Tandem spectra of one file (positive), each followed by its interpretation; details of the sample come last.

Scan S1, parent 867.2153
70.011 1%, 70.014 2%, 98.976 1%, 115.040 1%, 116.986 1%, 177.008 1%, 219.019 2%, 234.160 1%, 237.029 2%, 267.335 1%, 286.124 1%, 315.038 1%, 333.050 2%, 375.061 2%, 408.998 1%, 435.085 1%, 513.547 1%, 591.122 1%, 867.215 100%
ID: No confident match or formula. CE 27.5.

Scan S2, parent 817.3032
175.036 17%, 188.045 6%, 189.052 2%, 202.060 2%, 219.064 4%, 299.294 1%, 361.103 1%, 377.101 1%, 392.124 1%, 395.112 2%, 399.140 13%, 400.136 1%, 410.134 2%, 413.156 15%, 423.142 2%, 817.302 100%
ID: Unassigned. CE 27.5.

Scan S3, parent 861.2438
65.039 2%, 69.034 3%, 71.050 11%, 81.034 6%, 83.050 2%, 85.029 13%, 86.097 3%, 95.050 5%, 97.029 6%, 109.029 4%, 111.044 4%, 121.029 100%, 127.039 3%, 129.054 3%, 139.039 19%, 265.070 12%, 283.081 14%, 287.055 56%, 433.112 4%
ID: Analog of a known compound (CC1OC(OCC2OC(Oc3c(-c4ccc(O)cc4)oc4cc(OC5OC(C)C(O)C(O)C5O)cc(O)c4c3=O)C(O)C(O)C2OC(=O)C=Cc2ccc(O)cc2)C(O)C(O)C1O); mass difference -26.0157, -C2H2. Formula C40H44O21, [M+H]+. Treat the relationship as a lead only. CE 27.5.
Assigned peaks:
433.112 C21H21O10+
287.055 C15H11O6+
283.081 C13H15O7+
265.070 C13H13O6+
139.039 C7H7O3+
129.054 C6H9O3+
121.029 C7H5O2+
85.029 C4H5O2+
71.050 C4H7O+
65.039 C5H5+

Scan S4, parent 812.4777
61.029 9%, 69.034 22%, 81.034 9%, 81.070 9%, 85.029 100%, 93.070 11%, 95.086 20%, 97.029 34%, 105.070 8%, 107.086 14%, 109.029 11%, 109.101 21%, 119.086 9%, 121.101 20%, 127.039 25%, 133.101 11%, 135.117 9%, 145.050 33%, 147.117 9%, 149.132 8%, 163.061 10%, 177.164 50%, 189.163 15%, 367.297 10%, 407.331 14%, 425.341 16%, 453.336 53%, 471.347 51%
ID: Likely formula C42H66O14 ([M+NH4]+, ion C42H70NO14+). Likely class: Prenol lipids. CE 27.5.
Assigned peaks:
471.347 C30H47O4+
453.336 C30H45O3+
425.341 C29H45O2+
407.331 C29H43O+
189.163 C14H21+
177.164 C13H21+
163.061 C6H11O5+
149.132 C11H17+
147.117 C11H15+
145.050 C6H9O4+
135.117 C10H15+
133.101 C10H13+
127.039 C6H7O3+
121.101 C9H13+
119.086 C9H11+
109.101 C8H13+
109.029 C6H5O2+
107.086 C8H11+
105.070 C8H9+
97.029 C5H5O2+
95.086 C7H11+
93.070 C7H9+
85.029 C4H5O2+
81.070 C6H9+
81.034 C5H5O+
69.034 C4H5O+
61.029 C2H5O2+

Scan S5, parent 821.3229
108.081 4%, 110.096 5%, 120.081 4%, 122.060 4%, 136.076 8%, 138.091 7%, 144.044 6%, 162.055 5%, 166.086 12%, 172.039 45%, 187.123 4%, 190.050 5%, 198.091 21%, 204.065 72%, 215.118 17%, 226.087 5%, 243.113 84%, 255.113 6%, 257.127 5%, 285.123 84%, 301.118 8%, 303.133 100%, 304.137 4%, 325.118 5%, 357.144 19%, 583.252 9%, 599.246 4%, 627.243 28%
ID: Likely formula C41H48N4O14 ([M+H]+, ion C41H49N4O14+). Likely class: Tetrapyrroles and derivatives. CE 27.5.
Assigned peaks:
357.144 C19H21N2O5+
325.118 C18H17N2O4+
303.133 C16H19N2O4+
301.118 C16H17N2O4+
285.123 C16H17N2O3+
255.113 C15H15N2O2+
243.113 C14H15N2O2+
226.087 C14H12NO2+
215.118 C13H15N2O+
204.065 C11H10NO3+
198.091 C13H12NO+
190.050 C10H8NO3+
187.123 C12H15N2+
172.039 C10H6NO2+
166.086 C9H12NO2+
162.055 C9H8NO2+
144.044 C9H6NO+
138.091 C8H12NO+
136.076 C8H10NO+
120.081 C8H10N+
110.096 C7H12N+

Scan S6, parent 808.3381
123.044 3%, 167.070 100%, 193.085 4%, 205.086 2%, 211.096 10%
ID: Likely formula C39H50O17 ([M+NH4]+, ion C39H54NO17+). Likely class: Lignan glycosides. CE 27.5.
Assigned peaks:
211.096 C11H15O4+
193.085 C11H13O3+
167.070 C9H11O3+

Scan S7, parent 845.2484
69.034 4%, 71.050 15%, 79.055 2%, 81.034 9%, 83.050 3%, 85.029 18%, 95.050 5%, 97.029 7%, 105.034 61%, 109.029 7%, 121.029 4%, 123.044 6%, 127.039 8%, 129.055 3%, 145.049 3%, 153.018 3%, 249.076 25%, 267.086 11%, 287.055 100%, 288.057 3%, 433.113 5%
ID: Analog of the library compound (CC1OC(OCC2OC(Oc3c(-c4ccc(O)cc4)oc4cc(OC5OC(C)C(O)C(O)C5O)cc(O)c4c3=O)C(O)C(O)C2OC(=O)C=Cc2ccc(O)cc2)C(O)C(O)C1O); mass difference -42.0106, -C2H2O. Likely C40H44O20, observed as [M+H]+. The link is tentative. CE 27.5.
Assigned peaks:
433.113 C21H21O10+
287.055 C15H11O6+
267.086 C13H15O6+
249.076 C13H13O5+
153.018 C7H5O4+
129.055 C6H9O3+
123.044 C7H7O2+
121.029 C7H5O2+
105.034 C7H5O+
85.029 C4H5O2+
71.050 C4H7O+

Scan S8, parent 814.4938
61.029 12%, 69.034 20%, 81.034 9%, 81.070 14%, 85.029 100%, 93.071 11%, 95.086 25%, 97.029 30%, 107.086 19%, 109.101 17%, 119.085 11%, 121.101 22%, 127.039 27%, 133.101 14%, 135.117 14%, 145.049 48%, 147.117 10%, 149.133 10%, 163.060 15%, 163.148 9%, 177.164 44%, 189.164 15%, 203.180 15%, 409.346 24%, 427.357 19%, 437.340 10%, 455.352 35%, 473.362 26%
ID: Likely formula C42H68O14 ([M+NH4]+, ion C42H72NO14+). Likely class: Prenol lipids. CE 27.5.
Possible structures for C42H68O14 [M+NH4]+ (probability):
CC1(C)CCC2(C(=O)OC3OC(CO)C(OC4OC(CO)C(O)C(O)C4O)C(O)C3O)C(O)CC3(C)C(=CCC4C5(C)CCC(O)C(C)(C)C5CCC43C)C2C1, p=0.06
CC1(C)CCC2(C(=O)O)CCC3(C)C(=CCC4C5(C)CCC(OC6OC(CO)C(O)C(O)C6OC6OC(CO)C(O)C(O)C6O)C(C)(CO)C5CCC43C)C2C1, p=0.05
other, p=0.89
Assigned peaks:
473.362 C30H49O4+
455.352 C30H47O3+
437.340 C30H45O2+
427.357 C29H47O2+
409.346 C29H45O+
203.180 C15H23+
189.164 C14H21+
177.164 C13H21+
163.148 C12H19+
163.060 C6H11O5+
149.133 C11H17+
147.117 C11H15+
145.049 C6H9O4+
135.117 C10H15+
133.101 C10H13+
127.039 C6H7O3+
121.101 C9H13+
119.085 C9H11+
109.101 C8H13+
107.086 C8H11+
97.029 C5H5O2+
95.086 C7H11+
93.071 C7H9+
85.029 C4H5O2+
81.070 C6H9+
81.034 C5H5O+
69.034 C4H5O+
61.029 C2H5O2+

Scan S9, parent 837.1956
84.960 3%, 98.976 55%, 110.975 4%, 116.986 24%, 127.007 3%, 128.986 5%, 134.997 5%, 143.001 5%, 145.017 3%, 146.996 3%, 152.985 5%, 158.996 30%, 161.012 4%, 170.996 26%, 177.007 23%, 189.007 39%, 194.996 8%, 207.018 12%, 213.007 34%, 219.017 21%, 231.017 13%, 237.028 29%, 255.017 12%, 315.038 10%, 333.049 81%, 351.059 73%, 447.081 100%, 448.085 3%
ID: Not annotated. CE 27.5.

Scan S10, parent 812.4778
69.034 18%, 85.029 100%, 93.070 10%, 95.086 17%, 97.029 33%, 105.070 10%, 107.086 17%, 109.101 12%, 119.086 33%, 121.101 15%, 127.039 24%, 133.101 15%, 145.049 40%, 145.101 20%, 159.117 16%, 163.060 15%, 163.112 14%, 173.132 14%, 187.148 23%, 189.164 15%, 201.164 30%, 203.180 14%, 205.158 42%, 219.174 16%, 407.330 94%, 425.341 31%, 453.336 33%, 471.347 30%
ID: Likely formula C42H66O14 ([M+NH4]+, ion C42H70NO14+). Likely class: Prenol lipids. CE 27.5.
Assigned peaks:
471.347 C30H47O4+
453.336 C30H45O3+
425.341 C29H45O2+
407.330 C29H43O+
219.174 C15H23O+
205.158 C14H21O+
203.180 C15H23+
201.164 C15H21+
189.164 C14H21+
187.148 C14H19+
173.132 C13H17+
163.112 C11H15O+
163.060 C6H11O5+
159.117 C12H15+
145.101 C11H13+
145.049 C6H9O4+
133.101 C10H13+
127.039 C6H7O3+
121.101 C9H13+
119.086 C9H11+
109.101 C8H13+
107.086 C8H11+
105.070 C8H9+
97.029 C5H5O2+
95.086 C7H11+
93.070 C7H9+
85.029 C4H5O2+
69.034 C4H5O+

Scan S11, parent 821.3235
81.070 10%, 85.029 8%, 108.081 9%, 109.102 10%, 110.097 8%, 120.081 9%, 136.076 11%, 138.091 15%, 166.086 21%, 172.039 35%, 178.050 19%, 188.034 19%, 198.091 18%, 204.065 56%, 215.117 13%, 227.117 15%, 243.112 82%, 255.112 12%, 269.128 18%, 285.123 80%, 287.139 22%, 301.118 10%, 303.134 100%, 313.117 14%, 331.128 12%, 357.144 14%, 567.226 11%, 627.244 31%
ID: Likely formula C41H48N4O14 ([M+H]+, ion C41H49N4O14+). Likely class: Tetrapyrroles and derivatives. CE 27.5.
Assigned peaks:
357.144 C19H21N2O5+
331.128 C14H21NO8+•
313.117 C14H19NO7+•
303.134 C16H19N2O4+
301.118 C16H17N2O4+
287.139 C16H19N2O3+
285.123 C16H17N2O3+
269.128 C16H17N2O2+
255.112 C15H15N2O2+
243.112 C14H15N2O2+
227.117 C14H15N2O+
204.065 C11H10NO3+
198.091 C13H12NO+
188.034 C10H6NO3+
178.050 C9H8NO3+
172.039 C10H6NO2+
166.086 C9H12NO2+
138.091 C8H12NO+
136.076 C8H10NO+
120.081 C8H10N+
110.097 C7H12N+
109.102 C8H13+
108.081 C7H10N+
85.029 C4H5O2+
81.070 C6H9+

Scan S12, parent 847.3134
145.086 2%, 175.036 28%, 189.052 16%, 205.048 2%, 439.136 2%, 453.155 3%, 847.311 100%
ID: Not annotated. CE 27.5.

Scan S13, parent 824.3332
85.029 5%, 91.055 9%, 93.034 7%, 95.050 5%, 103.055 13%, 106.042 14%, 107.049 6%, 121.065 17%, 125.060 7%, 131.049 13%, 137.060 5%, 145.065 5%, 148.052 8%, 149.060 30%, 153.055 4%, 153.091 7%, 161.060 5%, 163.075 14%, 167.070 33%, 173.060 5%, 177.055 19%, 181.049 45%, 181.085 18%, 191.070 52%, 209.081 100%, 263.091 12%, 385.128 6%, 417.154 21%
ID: Likely formula C39H50O18 ([M+NH4]+, ion C39H54NO18+). Likely class: Lignan glycosides. CE 27.5.
Assigned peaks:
417.154 C22H25O8+
385.128 C21H21O7+
263.091 C14H15O5+
209.081 C11H13O4+
191.070 C11H11O3+
181.085 C10H13O3+
181.049 C9H9O4+
177.055 C10H9O3+
173.060 C11H9O2+
167.070 C9H11O3+
163.075 C10H11O2+
161.060 C10H9O2+
153.091 C9H13O2+
153.055 C8H9O3+
149.060 C9H9O2+
145.065 C10H9O+
137.060 C8H9O2+
131.049 C9H7O+
125.060 C7H9O2+
121.065 C8H9O+
107.049 C7H7O+
106.042 C7H6O+•
103.055 C8H7+
95.050 C6H7O+
93.034 C6H5O+
91.055 C7H7+
85.029 C4H5O2+

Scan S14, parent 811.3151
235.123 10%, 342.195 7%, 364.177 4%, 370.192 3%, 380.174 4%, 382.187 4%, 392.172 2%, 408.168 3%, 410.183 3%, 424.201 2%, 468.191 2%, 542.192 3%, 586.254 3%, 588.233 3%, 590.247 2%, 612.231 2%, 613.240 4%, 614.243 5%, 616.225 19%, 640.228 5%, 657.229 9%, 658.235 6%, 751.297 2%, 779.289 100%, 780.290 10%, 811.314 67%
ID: No annotation. CE 27.5.

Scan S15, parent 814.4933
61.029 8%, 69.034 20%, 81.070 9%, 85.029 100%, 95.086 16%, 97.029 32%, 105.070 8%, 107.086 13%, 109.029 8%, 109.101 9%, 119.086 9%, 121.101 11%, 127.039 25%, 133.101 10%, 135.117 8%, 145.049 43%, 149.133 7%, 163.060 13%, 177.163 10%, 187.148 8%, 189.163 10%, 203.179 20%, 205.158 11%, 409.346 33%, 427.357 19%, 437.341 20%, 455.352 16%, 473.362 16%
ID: Likely formula C42H68O14 ([M+NH4]+, ion C42H72NO14+). Likely class: Prenol lipids. CE 27.5.
Possible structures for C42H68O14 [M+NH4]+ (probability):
CC1(C)CCC2(C(=O)OC3OC(CO)C(OC4OC(CO)C(O)C(O)C4O)C(O)C3O)C(O)CC3(C)C(=CCC4C5(C)CCC(O)C(C)(C)C5CCC43C)C2C1, p=0.06
CC1(C)CCC2(C(=O)O)CCC3(C)C(=CCC4C5(C)CCC(OC6OC(CO)C(O)C(O)C6OC6OC(CO)C(O)C(O)C6O)C(C)(CO)C5CCC43C)C2C1, p=0.05
other, p=0.89
Assigned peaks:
473.362 C30H49O4+
455.352 C30H47O3+
437.341 C30H45O2+
427.357 C29H47O2+
409.346 C29H45O+
205.158 C14H21O+
203.179 C15H23+
189.163 C14H21+
187.148 C14H19+
177.163 C13H21+
163.060 C6H11O5+
149.133 C11H17+
145.049 C6H9O4+
135.117 C10H15+
133.101 C10H13+
127.039 C6H7O3+
121.101 C9H13+
119.086 C9H11+
109.101 C8H13+
109.029 C6H5O2+
107.086 C8H11+
105.070 C8H9+
97.029 C5H5O2+
95.086 C7H11+
85.029 C4H5O2+
81.070 C6H9+
69.034 C4H5O+
61.029 C2H5O2+

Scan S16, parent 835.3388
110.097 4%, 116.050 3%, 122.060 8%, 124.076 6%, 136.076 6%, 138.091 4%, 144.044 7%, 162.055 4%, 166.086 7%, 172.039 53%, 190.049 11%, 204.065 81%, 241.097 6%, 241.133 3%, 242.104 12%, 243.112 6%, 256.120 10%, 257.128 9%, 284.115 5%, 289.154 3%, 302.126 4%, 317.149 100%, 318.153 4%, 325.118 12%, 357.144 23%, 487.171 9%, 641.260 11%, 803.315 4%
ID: Likely formula C42H50N4O14 ([M+H]+, ion C42H51N4O14+). Likely class: Tetrapyrroles and derivatives. CE 27.5.
Assigned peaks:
487.171 C24H27N2O9+
357.144 C19H21N2O5+
325.118 C18H17N2O4+
317.149 C17H21N2O4+
257.128 C15H17N2O2+
243.112 C14H15N2O2+
242.104 C14H14N2O2+•
241.097 C14H13N2O2+
204.065 C11H10NO3+
190.049 C10H8NO3+
172.039 C10H6NO2+
166.086 C9H12NO2+
162.055 C9H8NO2+
144.044 C9H6NO+
138.091 C8H12NO+
136.076 C8H10NO+
124.076 C7H10NO+
122.060 C7H8NO+

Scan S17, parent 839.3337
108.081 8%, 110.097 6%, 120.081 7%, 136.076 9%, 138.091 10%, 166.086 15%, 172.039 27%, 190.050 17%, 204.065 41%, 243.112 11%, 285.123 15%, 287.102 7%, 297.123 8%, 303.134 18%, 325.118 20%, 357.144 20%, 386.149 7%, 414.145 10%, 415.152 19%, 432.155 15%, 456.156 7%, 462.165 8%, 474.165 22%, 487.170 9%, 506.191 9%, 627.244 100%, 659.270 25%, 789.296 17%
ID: Likely formula C41H50N4O15 ([M+H]+, ion C41H51N4O15+). Likely class: Tetrapyrroles and derivatives. CE 27.5.
Possible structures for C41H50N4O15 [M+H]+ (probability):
Ep-PxB-2, COC(=O)C1C(=O)c2c([nH]c(Cc3[nH]c(C=O)c(C)c3CCOC3OC(CO)C(O)C(O)C3O)c2C)C1c1[nH]c(C=C2NC(=O)C(C(O)CO)=C2C)c(C)c1CCC(=O)O, p=0.30
other, p=0.70
Assigned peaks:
789.296 C40H45N4O13+
506.191 C27H28N3O7+
487.170 C24H27N2O9+
474.165 C26H24N3O6+
456.156 C26H22N3O5+
432.155 C24H22N3O5+
415.152 C21H23N2O7+
414.145 C24H20N3O4+
386.149 C23H20N3O3+
357.144 C19H21N2O5+
325.118 C18H17N2O4+
303.134 C16H19N2O4+
297.123 C17H17N2O3+
285.123 C16H17N2O3+
243.112 C14H15N2O2+
204.065 C11H10NO3+
190.050 C10H8NO3+
172.039 C10H6NO2+
166.086 C9H12NO2+
138.091 C8H12NO+
136.076 C8H10NO+
120.081 C8H10N+
110.097 C7H12N+
108.081 C7H10N+

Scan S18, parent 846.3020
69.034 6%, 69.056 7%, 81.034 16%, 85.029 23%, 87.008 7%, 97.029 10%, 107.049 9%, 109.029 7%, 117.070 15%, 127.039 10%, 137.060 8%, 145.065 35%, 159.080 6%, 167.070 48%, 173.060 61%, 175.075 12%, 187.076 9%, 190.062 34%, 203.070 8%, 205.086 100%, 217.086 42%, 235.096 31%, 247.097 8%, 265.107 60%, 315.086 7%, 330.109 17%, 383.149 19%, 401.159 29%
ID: Likely formula C37H48O21 ([M+NH4]+, ion C37H52NO21+). Likely class: Lignan glycosides. CE 27.5.
Possible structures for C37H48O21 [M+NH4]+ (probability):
COc1cc(C2OCC3C(c4cc(OC)c(OC5OC(COC(=O)CC(=O)O)C(O)C(O)C5O)c(OC)c4)OCC23)cc(OC)c1OC1OC(CO)C(O)C(O)C1O (in silico), p=0.12
other, p=0.88
Assigned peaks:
401.159 C22H25O7+
383.149 C22H23O6+
330.109 C18H18O6+•
315.086 C17H15O6+
265.107 C14H17O5+
247.097 C14H15O4+
235.096 C13H15O4+
217.086 C13H13O3+
205.086 C12H13O3+
203.070 C12H11O3+
190.062 C11H10O3+•
187.076 C12H11O2+
175.075 C11H11O2+
173.060 C11H9O2+
167.070 C9H11O3+
159.080 C11H11O+
145.065 C10H9O+
137.060 C8H9O2+
127.039 C6H7O3+
117.070 C9H9+
109.029 C6H5O2+
107.049 C7H7O+
97.029 C5H5O2+
87.008 C3H3O3+
85.029 C4H5O2+
81.034 C5H5O+
69.034 C4H5O+

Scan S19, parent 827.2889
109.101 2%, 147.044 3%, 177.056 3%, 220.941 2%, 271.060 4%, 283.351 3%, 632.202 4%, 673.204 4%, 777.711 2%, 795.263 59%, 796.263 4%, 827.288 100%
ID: No confident match or formula. CE 27.5.

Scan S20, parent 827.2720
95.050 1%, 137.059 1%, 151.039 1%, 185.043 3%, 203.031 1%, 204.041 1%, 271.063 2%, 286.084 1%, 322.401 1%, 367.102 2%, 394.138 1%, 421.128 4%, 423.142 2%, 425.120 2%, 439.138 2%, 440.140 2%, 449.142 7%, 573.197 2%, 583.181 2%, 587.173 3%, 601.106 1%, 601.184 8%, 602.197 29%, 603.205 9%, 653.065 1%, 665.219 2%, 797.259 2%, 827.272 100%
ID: Likely formula C39H48O18 ([M+Na]+, ion C39H48NaO18+). Likely class: Lignan glycosides. CE 27.5.
Assigned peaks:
827.272 C39H48NaO18+ precursor
665.219 C33H38NaO13+
603.205 C28H36NaO13+
602.197 C28H35NaO13+•
601.106 C24H25O18+
587.173 C27H32NaO13+
449.142 C20H26NaO10+
425.120 C21H22NaO8+
423.142 C22H24NaO7+
203.031 C9H8NaO4+
185.043 C6H10NaO5+
151.039 C8H7O3+
137.059 C8H9O2+
95.050 C6H7O+

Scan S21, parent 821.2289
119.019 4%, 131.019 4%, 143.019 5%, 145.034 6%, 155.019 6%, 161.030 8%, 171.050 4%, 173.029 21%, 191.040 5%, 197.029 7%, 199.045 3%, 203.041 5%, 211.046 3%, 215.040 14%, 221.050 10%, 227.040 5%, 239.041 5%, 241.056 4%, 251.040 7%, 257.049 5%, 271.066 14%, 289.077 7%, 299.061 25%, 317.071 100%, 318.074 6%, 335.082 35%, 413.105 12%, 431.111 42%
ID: Unknown. CE 27.5.

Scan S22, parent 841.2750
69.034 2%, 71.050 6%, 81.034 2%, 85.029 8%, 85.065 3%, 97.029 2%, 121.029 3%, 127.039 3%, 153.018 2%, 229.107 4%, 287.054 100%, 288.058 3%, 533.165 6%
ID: Likely formula C38H48O21 ([M+H]+, ion C38H49O21+). Likely class: Flavonoids. CE 27.5.
Assigned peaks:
533.165 C26H29O12+
287.054 C15H11O6+
85.029 C4H5O2+
71.050 C4H7O+

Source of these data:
Source given for the study: Clematis chinensis
Acquired on: Q Exactive
Dataset: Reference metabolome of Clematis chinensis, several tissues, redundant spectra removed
